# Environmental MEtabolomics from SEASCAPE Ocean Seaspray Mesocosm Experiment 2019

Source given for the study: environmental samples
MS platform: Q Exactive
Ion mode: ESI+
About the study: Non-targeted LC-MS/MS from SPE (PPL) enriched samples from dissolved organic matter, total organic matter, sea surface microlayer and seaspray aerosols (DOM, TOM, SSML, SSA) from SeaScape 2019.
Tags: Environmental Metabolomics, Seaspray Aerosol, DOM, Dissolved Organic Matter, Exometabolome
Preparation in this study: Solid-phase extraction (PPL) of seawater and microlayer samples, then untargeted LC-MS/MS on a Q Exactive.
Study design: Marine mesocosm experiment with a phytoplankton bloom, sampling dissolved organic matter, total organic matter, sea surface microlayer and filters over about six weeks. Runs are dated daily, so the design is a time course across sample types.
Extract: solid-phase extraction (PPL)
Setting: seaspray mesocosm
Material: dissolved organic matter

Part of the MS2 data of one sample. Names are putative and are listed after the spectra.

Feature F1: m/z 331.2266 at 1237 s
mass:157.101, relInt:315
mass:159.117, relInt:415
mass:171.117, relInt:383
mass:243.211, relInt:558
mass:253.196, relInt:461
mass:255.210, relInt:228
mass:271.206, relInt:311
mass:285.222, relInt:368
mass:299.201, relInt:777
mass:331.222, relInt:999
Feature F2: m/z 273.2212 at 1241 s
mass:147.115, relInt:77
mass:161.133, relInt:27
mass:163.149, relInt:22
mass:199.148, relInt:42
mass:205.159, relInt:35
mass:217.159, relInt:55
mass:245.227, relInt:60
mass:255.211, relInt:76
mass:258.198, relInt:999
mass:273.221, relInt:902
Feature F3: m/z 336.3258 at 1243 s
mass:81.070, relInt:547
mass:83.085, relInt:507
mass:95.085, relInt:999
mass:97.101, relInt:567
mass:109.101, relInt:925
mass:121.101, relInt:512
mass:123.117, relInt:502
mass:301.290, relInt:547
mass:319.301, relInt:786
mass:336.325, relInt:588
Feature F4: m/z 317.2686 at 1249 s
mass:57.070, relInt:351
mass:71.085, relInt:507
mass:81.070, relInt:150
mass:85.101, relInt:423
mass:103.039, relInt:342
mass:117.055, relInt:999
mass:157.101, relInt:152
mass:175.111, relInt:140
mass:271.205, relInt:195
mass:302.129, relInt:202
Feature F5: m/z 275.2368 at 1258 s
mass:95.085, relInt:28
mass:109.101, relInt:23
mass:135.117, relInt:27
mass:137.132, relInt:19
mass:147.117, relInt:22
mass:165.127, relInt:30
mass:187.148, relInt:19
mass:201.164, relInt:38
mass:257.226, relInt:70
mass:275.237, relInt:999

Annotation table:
F1 (331.2266): Composition C21H31O3+; not identified further.
F2 (273.2212): Composition C19H29O+; not identified further.
F3 (336.3258): Ion C22H42NO+, likely [M+H]+ of C22H41NO; structure open.
F4 (317.2686): Ion C18H37O4+, likely [M+H]+ of C18H36O4; structure open.
F5 (275.2368): Composition C19H31O+; not identified further.
